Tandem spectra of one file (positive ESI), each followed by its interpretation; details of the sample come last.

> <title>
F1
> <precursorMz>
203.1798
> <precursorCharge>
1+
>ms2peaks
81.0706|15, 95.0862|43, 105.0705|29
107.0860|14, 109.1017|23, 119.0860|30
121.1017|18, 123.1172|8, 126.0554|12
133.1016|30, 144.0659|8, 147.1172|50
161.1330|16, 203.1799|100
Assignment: Ion formula C15H23+; adduct and structure open. (p = 1.00). Observed at 12.8 min.
Peaks: 203.1799 = C15H23+ (precursor) | 161.1330 = C12H17+ (C3H6 lost) | 147.1172 = C11H15+ (C4H8 lost) | 133.1016 = C10H13+ (C5H10 lost) | 123.1172 = C9H15+ (C6H8 lost) | 121.1017 = C9H13+ (C6H10 lost) | 119.0860 = C9H11+ (C6H12 lost) | 109.1017 = C8H13+ (C7H10 lost) | 107.0860 = C8H11+ (C7H12 lost) | 105.0705 = C8H9+ (C7H14 lost) | 95.0862 = C7H11+ | 81.0706 = C6H9+

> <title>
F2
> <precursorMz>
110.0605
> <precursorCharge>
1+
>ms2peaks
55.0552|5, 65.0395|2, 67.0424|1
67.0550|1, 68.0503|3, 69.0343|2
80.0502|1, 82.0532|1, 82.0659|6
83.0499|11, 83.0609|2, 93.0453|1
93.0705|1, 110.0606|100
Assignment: Ion formula C6H8NO+; adduct and structure open. (p = 0.95). Observed at 12.6 min.
Peaks: 110.0606 = C6H8NO+ (precursor) | 83.0499 = C5H7O+ (HCN lost) | 82.0659 = C5H8N+ (CO lost) | 80.0502 = C5H6N+ (CH2O lost) | 69.0343 = C4H5O+ (C2H3N lost) | 68.0503 = C4H6N+ (C2H2O lost) | 67.0550 = C5H7+ (HNCO lost) | 65.0395 = C5H5+ (CH3NO lost) | 55.0552 = C4H7+ (C2HNO lost)

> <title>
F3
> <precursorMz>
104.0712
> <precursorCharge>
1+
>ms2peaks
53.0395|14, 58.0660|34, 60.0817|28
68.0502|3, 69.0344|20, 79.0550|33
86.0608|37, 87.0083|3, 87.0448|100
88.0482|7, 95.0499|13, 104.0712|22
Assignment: Ion C4H10NO2+, likely [M+H]+ of C4H9NO2; structure open. (p = 0.99). Observed at 13.0 min.
Structure candidates for C4H9NO2 [M+H]+, most likely first: gamma-Aminobutyric acid, NCCCC(=O)O: 0.16 | none of these: 0.84
Peaks: 104.0712 = C4H10NO2+ (precursor) | 87.0448 = C4H7O2+ (NH3 lost) | 86.0608 = C4H8NO+ (H2O lost) | 69.0344 = C4H5O+ (H2O + NH3 lost) | 60.0817 = C3H10N+ (CO2 lost) | 58.0660 = C3H8N+ (CH2O2 lost)

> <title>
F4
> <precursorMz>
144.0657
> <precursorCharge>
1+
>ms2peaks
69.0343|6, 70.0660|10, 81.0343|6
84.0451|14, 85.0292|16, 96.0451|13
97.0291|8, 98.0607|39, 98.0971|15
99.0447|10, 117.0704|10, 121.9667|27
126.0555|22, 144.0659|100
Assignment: Ion formula C6H10NO3+; adduct and structure open. (p = 1.00). Observed at 12.8 min.
Peaks: 144.0659 = C6H10NO3+ (precursor) | 126.0555 = C6H8NO2+ (H2O lost) | 99.0447 = C5H7O2+ (CH3NO lost) | 98.0607 = C5H8NO+ (CH2O2 lost) | 97.0291 = C5H5O2+ (CH5NO lost) | 96.0451 = C5H6NO+ (CH4O2 lost) | 85.0292 = C4H5O2+ (C2H5NO lost) | 84.0451 = C4H6NO+ (C2H4O2 lost) | 81.0343 = C5H5O+ (CH5NO2 lost) | 70.0660 = C4H8N+ (C2H2O3 lost) | 69.0343 = C4H5O+ (C2H5NO2 lost)

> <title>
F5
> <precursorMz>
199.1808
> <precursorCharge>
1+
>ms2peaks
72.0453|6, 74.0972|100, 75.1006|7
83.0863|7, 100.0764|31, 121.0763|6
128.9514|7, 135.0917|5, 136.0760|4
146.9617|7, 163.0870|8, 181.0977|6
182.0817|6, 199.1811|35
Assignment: Ion C11H23N2O+, likely [M+H]+ of C11H22N2O; structure open. Class: Organic carbonic acids and derivatives. (p = 0.97). Observed at 12.9 min.
Structure candidates for C11H22N2O [M+H]+, most likely first: 3-cyclohexyl-1,1-diethylurea, CCN(CC)C(=O)NC1CCCCC1: 0.17 | 3-(cyclopentylmethyl)-1,1-diethylurea, CCN(CC)C(=O)NCC1CCCC1: 0.05 | none of these: 0.78
Peaks: 199.1811 = C11H23N2O+ (precursor) | 100.0764 = C5H10NO+ (C6H13N lost) | 83.0863 = C6H11+ | 74.0972 = C4H12N+ | 72.0453 = C3H6NO+

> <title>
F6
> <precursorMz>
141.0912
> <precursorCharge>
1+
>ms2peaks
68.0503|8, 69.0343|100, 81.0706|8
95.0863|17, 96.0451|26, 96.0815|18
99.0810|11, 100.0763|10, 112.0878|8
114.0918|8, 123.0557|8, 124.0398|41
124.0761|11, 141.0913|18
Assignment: Ion formula C8H13O2+; adduct and structure open. (p = 0.99). Observed at 12.8 min.
Peaks: 141.0913 = C8H13O2+ (precursor) | 99.0810 = C6H11O+ (C2H2O lost) | 95.0863 = C7H11+ (CH2O2 lost) | 81.0706 = C6H9+ (C2H4O2 lost) | 69.0343 = C4H5O+ (C4H8O lost)

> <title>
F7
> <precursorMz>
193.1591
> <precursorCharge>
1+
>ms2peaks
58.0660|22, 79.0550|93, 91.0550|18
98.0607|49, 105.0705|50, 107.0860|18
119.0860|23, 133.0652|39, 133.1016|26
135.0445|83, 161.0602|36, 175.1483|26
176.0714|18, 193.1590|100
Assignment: Ion formula C13H21O+; adduct and structure open. May be an in-source fragment. (p = 1.00). Observed at 13.0 min.
Peaks: 193.1590 = C13H21O+ (precursor) | 175.1483 = C13H19+ (H2O lost) | 133.1016 = C10H13+ (C3H8O lost) | 119.0860 = C9H11+ (C4H10O lost) | 107.0860 = C8H11+ (C5H10O lost) | 105.0705 = C8H9+ (C5H12O lost) | 91.0550 = C7H7+ | 79.0550 = C6H7+

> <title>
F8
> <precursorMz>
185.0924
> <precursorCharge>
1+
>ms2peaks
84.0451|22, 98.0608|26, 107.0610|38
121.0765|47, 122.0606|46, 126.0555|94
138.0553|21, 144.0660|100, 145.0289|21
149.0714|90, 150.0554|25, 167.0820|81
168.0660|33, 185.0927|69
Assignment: Ion formula C8H13N2O3+; adduct and structure open. (p = 0.99). Observed at 12.5 min.
Peaks: 185.0927 = C8H13N2O3+ (precursor) | 168.0660 = C8H10NO3+ (NH3 lost) | 167.0820 = C8H11N2O2+ (H2O lost) | 150.0554 = C8H8NO2+ (H2O + NH3 lost) | 149.0714 = C8H9N2O+ (2 H2O lost) | 144.0660 = C6H10NO3+ (C2H3N lost) | 138.0553 = C7H8NO2+ (CH5NO lost) | 126.0555 = C6H8NO2+ (C2H5NO lost) | 122.0606 = C7H8NO+ (CH5NO2 lost) | 121.0765 = C7H9N2+ (CH2O2 + H2O lost) | 107.0610 = C6H7N2+ (C2H6O3 lost) | 98.0608 = C5H8NO+ (C3H5NO2 lost) | 84.0451 = C4H6NO+

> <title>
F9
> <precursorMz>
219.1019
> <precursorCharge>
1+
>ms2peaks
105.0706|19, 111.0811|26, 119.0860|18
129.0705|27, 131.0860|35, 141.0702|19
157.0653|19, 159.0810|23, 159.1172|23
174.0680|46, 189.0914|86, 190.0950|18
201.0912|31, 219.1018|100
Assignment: Ion formula C13H15O3+; adduct and structure open. (p = 1.00). Observed at 12.6 min.
Peaks: 219.1018 = C13H15O3+ (precursor) | 201.0912 = C13H13O2+ (H2O lost) | 189.0914 = C12H13O2+ (CH2O lost) | 174.0680 = C11H10O2+• | 159.0810 = C11H11O+ (C2H4O2 lost) | 157.0653 = C11H9O+ (C2H6O2 lost) | 141.0702 = C11H9+ (C2H6O3 lost) | 131.0860 = C10H11+ (C3H4O3 lost) | 129.0705 = C10H9+ (C3H6O3 lost) | 119.0860 = C9H11+ | 111.0811 = C7H11O+ | 105.0706 = C8H9+

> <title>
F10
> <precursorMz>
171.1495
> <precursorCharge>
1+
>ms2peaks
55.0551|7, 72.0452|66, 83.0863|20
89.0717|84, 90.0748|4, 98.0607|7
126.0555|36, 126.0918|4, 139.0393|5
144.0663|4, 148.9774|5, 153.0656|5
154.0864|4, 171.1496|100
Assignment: Ion C9H19N2O+, likely [M+H]+ of C9H18N2O; structure open. (p = 0.95). Observed at 13.0 min.
Structure candidates for C9H18N2O [M+H]+, most likely first: 3-Cyclohexyl-1,1-dimethylurea, CN(C)C(=O)NC1CCCCC1: 0.20 | none of these: 0.80
Peaks: 171.1496 = C9H19N2O+ (precursor) | 126.0918 = C7H12NO+ (C2H7N lost) | 98.0607 = C5H8NO+ (C4H11N lost) | 89.0717 = C3H9N2O+ (C6H10 lost) | 83.0863 = C6H11+ (C3H8N2O lost) | 72.0452 = C3H6NO+ (C6H13N lost) | 55.0551 = C4H7+

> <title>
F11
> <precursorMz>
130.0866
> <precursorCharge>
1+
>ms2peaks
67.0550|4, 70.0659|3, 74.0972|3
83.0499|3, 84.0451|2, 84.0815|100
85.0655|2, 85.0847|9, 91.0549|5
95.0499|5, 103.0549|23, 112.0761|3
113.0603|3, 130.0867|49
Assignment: Ion C6H12NO2+, likely [M+H]+ of C6H11NO2; structure open. (p = 0.91). Observed at 12.8 min.
Peaks: 130.0867 = C6H12NO2+ (precursor) | 95.0499 = C6H7O+ (H2O + NH3 lost) | 84.0815 = C5H10N+ (CH2O2 lost)

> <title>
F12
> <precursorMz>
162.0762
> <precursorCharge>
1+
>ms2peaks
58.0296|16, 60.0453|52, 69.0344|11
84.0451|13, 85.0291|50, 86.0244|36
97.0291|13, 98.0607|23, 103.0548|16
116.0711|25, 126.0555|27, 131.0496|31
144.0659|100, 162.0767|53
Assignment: Ion formula C6H12NO4+; adduct and structure open. (p = 1.00). Observed at 12.9 min.
Structure candidates, most likely first: 2-amino-3,4,5,6-tetrahydroxyhexanal, NC(C=O)C(O)C(O)C(O)CO as [M+H-H2O]+: 0.11 | Glucosamine, NC1C(O)OC(CO)C(O)C1O as [M+H-H2O]+: 0.05 | 3-amino-2,3-dideoxy-scyllo-inosose, NC1CC(=O)C(O)C(O)C1O as [M+H]+: 0.03 | none of these: 0.81
Peaks: 162.0767 = C6H12NO4+ (precursor) | 144.0659 = C6H10NO3+ (H2O lost) | 126.0555 = C6H8NO2+ (2 H2O lost) | 116.0711 = C5H10NO2+ (CH2O2 lost) | 98.0607 = C5H8NO+ (CH2O2 + H2O lost) | 97.0291 = C5H5O2+ (CH7NO2 lost) | 86.0244 = C3H4NO2+ (C3H8O2 lost) | 85.0291 = C4H5O2+ (C2H7NO2 lost) | 84.0451 = C4H6NO+ (C2H6O3 lost) | 69.0344 = C4H5O+ (C2H7NO3 lost) | 60.0453 = C2H6NO+ | 58.0296 = C2H4NO+

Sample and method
Organism: Cyrtopodium glutiniferum
Instrument: Q Exactive Plus
Preparation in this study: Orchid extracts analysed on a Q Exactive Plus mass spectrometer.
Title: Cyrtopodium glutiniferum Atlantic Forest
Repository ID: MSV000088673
